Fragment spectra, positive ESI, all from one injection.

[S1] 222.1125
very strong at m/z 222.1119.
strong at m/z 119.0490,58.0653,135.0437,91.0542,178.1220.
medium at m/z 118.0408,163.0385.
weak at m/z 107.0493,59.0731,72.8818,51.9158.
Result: Ion formula C12H16NO3+; adduct and structure open. (p = 1.00). Elutes at 7.3 min.
Assigned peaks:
  222.1119: C12H16NO3+ (precursor)
  178.1220: C11H16NO+
  163.0385: C9H7O3+
  135.0437: C8H7O2+
  119.0490: C8H7O+
  118.0408: C8H6O+•
  107.0493: C7H7O+
  91.0542: C7H7+
  58.0653: C3H8N+

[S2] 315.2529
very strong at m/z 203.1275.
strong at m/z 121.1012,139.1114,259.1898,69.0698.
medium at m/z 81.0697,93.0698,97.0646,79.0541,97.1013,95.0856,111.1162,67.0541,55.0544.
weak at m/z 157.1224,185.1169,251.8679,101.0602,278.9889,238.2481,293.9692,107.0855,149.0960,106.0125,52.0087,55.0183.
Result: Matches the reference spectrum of Dibutyl sebacate. Formula C18H34O4, ion [M+H]+, structure CCCCOC(=O)CCCCCCCCC(=O)OCCCC. A positional isomer or stereoisomer could give the same spectrum. (Lipids and lipid-like molecules > Fatty Acyls). Elutes at 7.3 min.
Assigned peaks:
  259.1898: C14H27O4+
  203.1275: C10H19O4+
  185.1169: C10H17O3+
  157.1224: C9H17O2+
  149.0960: C10H13O+
  139.1114: C9H15O+
  121.1012: C9H13+
  111.1162: C8H15+
  107.0855: C8H11+
  97.1013: C7H13+
  97.0646: C6H9O+
  95.0856: C7H11+
  93.0698: C7H9+
  81.0697: C6H9+
  79.0541: C6H7+
  69.0698: C5H9+
  67.0541: C5H7+
  55.0544: C4H7+
  55.0183: C3H3O+

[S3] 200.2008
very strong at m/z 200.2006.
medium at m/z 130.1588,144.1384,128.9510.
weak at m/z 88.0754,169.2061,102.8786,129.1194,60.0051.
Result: Ion C12H26NO+, likely [M+H]+ of C12H25NO; structure open. (p = 0.99). Elutes at 7.3 min.
Assigned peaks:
  200.2006: C12H26NO+ (precursor)
  144.1384: C8H18NO+
  130.1588: C8H20N+
  88.0754: C4H10NO+
Ranked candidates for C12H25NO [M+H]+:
  Dodecanamide, CCCCCCCCCCCC(N)=O 44%
  N-(6-methylheptyl)butanamide, CCCC(=O)NCCCCCC(C)C 3%
  none of these 53%

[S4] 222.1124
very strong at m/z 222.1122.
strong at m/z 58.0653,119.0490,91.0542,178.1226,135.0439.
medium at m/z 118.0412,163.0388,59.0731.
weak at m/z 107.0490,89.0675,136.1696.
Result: Ion formula C12H16NO3+; adduct and structure open. (p = 1.00). Elutes at 7.4 min.
Assigned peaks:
  222.1122: C12H16NO3+ (precursor)
  178.1226: C11H16NO+
  163.0388: C9H7O3+
  135.0439: C8H7O2+
  119.0490: C8H7O+
  118.0412: C8H6O+•
  107.0490: C7H7O+
  91.0542: C7H7+
  58.0653: C3H8N+

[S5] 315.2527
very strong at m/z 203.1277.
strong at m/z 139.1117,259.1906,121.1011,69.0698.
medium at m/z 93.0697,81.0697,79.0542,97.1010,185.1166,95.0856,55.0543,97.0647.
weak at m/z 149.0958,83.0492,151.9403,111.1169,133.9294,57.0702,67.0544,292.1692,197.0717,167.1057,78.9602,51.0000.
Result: [M+H]+ of Dibutyl sebacate (C18H34O4); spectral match. CCCCOC(=O)CCCCCCCCC(=O)OCCCC. Class: Lipids and lipid-like molecules / Fatty Acyls. Elutes at 7.4 min.
Assigned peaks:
  259.1906: C14H27O4+
  203.1277: C10H19O4+
  185.1166: C10H17O3+
  167.1057: C10H15O2+
  149.0958: C10H13O+
  139.1117: C9H15O+
  121.1011: C9H13+
  111.1169: C8H15+
  97.1010: C7H13+
  97.0647: C6H9O+
  95.0856: C7H11+
  93.0697: C7H9+
  83.0492: C5H7O+
  81.0697: C6H9+
  79.0542: C6H7+
  69.0698: C5H9+
  67.0544: C5H7+
  57.0702: C4H9+
  55.0543: C4H7+

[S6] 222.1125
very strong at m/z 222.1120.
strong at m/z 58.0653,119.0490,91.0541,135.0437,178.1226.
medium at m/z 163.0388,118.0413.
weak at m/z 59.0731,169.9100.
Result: Ion formula C12H16NO3+; adduct and structure open. (p = 1.00). Elutes at 7.4 min.
Assigned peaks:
  222.1120: C12H16NO3+ (precursor)
  178.1226: C11H16NO+
  163.0388: C9H7O3+
  135.0437: C8H7O2+
  119.0490: C8H7O+
  118.0413: C8H6O+•
  91.0541: C7H7+
  58.0653: C3H8N+

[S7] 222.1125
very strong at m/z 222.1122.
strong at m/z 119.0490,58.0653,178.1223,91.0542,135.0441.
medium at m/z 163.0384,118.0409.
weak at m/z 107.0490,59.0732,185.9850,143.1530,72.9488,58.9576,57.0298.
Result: Ion formula C12H16NO3+; adduct and structure open. (p = 1.00). Elutes at 7.5 min.
Assigned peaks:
  222.1122: C12H16NO3+ (precursor)
  178.1223: C11H16NO+
  163.0384: C9H7O3+
  135.0441: C8H7O2+
  119.0490: C8H7O+
  118.0409: C8H6O+•
  107.0490: C7H7O+
  91.0542: C7H7+
  58.0653: C3H8N+

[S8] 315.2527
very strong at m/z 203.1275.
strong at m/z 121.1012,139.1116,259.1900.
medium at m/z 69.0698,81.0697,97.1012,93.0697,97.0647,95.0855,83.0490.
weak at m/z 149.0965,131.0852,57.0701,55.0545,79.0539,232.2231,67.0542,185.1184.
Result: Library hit: Dibutyl sebacate; C18H34O4; [M+H]+; CCCCOC(=O)CCCCCCCCC(=O)OCCCC. No standard was run, so an isomer is possible. (Fatty Acyls). Elutes at 7.5 min.
Assigned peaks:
  259.1900: C14H27O4+
  203.1275: C10H19O4+
  149.0965: C10H13O+
  139.1116: C9H15O+
  131.0852: C10H11+
  121.1012: C9H13+
  97.1012: C7H13+
  97.0647: C6H9O+
  95.0855: C7H11+
  93.0697: C7H9+
  83.0490: C5H7O+
  81.0697: C6H9+
  79.0539: C6H7+
  69.0698: C5H9+
  67.0542: C5H7+
  57.0701: C4H9+
  55.0545: C4H7+

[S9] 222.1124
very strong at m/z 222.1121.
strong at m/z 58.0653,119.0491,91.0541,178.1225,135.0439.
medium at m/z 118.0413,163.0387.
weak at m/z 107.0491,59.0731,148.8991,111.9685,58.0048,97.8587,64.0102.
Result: Ion formula C12H16NO3+; adduct and structure open. (p = 1.00). Elutes at 7.5 min.
Assigned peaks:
  222.1121: C12H16NO3+ (precursor)
  178.1225: C11H16NO+
  163.0387: C9H7O3+
  135.0439: C8H7O2+
  119.0491: C8H7O+
  118.0413: C8H6O+•
  107.0491: C7H7O+
  91.0541: C7H7+
  58.0653: C3H8N+

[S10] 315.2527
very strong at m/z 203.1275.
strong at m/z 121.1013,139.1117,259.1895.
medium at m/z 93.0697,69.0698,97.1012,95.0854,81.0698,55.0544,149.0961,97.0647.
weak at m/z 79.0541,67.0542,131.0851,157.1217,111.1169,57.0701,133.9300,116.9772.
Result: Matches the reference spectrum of Dibutyl sebacate. Formula C18H34O4, ion [M+H]+, structure C(CC)COC(=O)CCCCCCCCC(=O)OCCCC. No standard was run, so an isomer is possible. Elutes at 7.5 min.
Assigned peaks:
  259.1895: C14H27O4+
  203.1275: C10H19O4+
  157.1217: C9H17O2+
  149.0961: C10H13O+
  139.1117: C9H15O+
  131.0851: C10H11+
  121.1013: C9H13+
  111.1169: C8H15+
  97.1012: C7H13+
  97.0647: C6H9O+
  95.0854: C7H11+
  93.0697: C7H9+
  81.0698: C6H9+
  79.0541: C6H7+
  69.0698: C5H9+
  67.0542: C5H7+
  57.0701: C4H9+
  55.0544: C4H7+

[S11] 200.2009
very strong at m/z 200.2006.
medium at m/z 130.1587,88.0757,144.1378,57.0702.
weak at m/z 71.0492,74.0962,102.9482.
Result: Ion C12H26NO+, likely [M+H]+ of C12H25NO; structure open. (p = 0.98). Elutes at 7.6 min.
Assigned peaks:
  200.2006: C12H26NO+ (precursor)
  144.1378: C8H18NO+
  130.1587: C8H20N+
  88.0757: C4H10NO+
  74.0962: C4H12N+
  71.0492: C4H7O+
  57.0702: C4H9+
Ranked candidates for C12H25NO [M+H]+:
  N,N-dibutylbutanamide, CCCCN(CCCC)C(=O)CCC 47%
  none of these 53%

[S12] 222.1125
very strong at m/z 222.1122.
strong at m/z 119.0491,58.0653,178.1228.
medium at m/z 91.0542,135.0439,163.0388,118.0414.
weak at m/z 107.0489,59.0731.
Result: Ion formula C12H16NO3+; adduct and structure open. (p = 1.00). Elutes at 7.6 min.
Assigned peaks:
  222.1122: C12H16NO3+ (precursor)
  178.1228: C11H16NO+
  163.0388: C9H7O3+
  135.0439: C8H7O2+
  119.0491: C8H7O+
  118.0414: C8H6O+•
  107.0489: C7H7O+
  91.0542: C7H7+
  58.0653: C3H8N+

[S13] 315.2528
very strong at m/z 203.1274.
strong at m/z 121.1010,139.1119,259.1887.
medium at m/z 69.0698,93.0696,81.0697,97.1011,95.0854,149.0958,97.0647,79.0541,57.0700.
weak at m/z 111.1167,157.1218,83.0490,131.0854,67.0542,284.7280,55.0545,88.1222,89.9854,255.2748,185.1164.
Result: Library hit: Dibutyl sebacate; C18H34O4; [M+H]+; CCCCOC(=O)CCCCCCCCC(=O)OCCCC. Class: Lipids and lipid-like molecules / Fatty Acyls. Elutes at 7.7 min.
Assigned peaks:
  203.1274: C10H19O4+
  185.1164: C10H17O3+
  157.1218: C9H17O2+
  149.0958: C10H13O+
  139.1119: C9H15O+
  131.0854: C10H11+
  121.1010: C9H13+
  111.1167: C8H15+
  97.1011: C7H13+
  97.0647: C6H9O+
  95.0854: C7H11+
  93.0696: C7H9+
  83.0490: C5H7O+
  81.0697: C6H9+
  79.0541: C6H7+
  69.0698: C5H9+
  67.0542: C5H7+
  57.0700: C4H9+
  55.0545: C4H7+

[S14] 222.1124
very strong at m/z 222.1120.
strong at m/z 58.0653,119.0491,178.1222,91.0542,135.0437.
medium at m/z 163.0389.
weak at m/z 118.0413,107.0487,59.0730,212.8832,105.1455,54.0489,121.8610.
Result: Ion formula C12H16NO3+; adduct and structure open. (p = 1.00). Elutes at 7.7 min.
Assigned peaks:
  222.1120: C12H16NO3+ (precursor)
  178.1222: C11H16NO+
  163.0389: C9H7O3+
  135.0437: C8H7O2+
  119.0491: C8H7O+
  118.0413: C8H6O+•
  107.0487: C7H7O+
  91.0542: C7H7+
  58.0653: C3H8N+

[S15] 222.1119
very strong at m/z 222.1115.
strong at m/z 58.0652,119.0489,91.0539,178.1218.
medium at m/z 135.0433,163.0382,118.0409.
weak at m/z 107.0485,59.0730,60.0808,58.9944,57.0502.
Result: Ion formula C12H16NO3+; adduct and structure open. (p = 1.00). Elutes at 7.7 min.
Assigned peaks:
  222.1115: C12H16NO3+ (precursor)
  178.1218: C11H16NO+
  163.0382: C9H7O3+
  135.0433: C8H7O2+
  119.0489: C8H7O+
  118.0409: C8H6O+•
  107.0485: C7H7O+
  91.0539: C7H7+
  60.0808: C3H10N+
  58.0652: C3H8N+

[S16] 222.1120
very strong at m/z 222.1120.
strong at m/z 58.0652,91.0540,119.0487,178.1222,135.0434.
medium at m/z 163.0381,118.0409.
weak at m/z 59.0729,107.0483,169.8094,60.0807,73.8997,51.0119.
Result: Ion formula C12H16NO3+; adduct and structure open. (p = 1.00). Elutes at 7.8 min.
Assigned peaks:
  222.1120: C12H16NO3+ (precursor)
  178.1222: C11H16NO+
  163.0381: C9H7O3+
  135.0434: C8H7O2+
  119.0487: C8H7O+
  118.0409: C8H6O+•
  107.0483: C7H7O+
  91.0540: C7H7+
  60.0807: C3H10N+
  58.0652: C3H8N+

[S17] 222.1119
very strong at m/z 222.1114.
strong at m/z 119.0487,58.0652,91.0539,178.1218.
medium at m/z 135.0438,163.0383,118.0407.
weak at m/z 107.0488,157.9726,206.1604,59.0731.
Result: Ion formula C12H16NO3+; adduct and structure open. (p = 1.00). Elutes at 7.9 min.
Assigned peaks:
  222.1114: C12H16NO3+ (precursor)
  178.1218: C11H16NO+
  163.0383: C9H7O3+
  135.0438: C8H7O2+
  119.0487: C8H7O+
  118.0407: C8H6O+•
  107.0488: C7H7O+
  91.0539: C7H7+
  58.0652: C3H8N+

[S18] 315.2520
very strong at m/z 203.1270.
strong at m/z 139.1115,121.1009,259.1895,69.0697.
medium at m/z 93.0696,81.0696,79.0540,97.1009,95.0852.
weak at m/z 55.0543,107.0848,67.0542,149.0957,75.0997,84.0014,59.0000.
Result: Putatively Dibutyl sebacate (C18H34O4, [M+H]+): CCCCOC(=O)CCCCCCCCC(=O)OCCCC. Belongs to Fatty Acyls. Elutes at 7.9 min.
Assigned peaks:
  259.1895: C14H27O4+
  203.1270: C10H19O4+
  149.0957: C10H13O+
  139.1115: C9H15O+
  121.1009: C9H13+
  107.0848: C8H11+
  97.1009: C7H13+
  95.0852: C7H11+
  93.0696: C7H9+
  81.0696: C6H9+
  79.0540: C6H7+
  69.0697: C5H9+
  67.0542: C5H7+
  55.0543: C4H7+

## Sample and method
MS platform: Q Exactive
This injection: run type: blank
Dataset: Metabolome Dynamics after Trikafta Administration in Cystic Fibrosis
Tags: Cystic fibrosis, TRIKAFTA
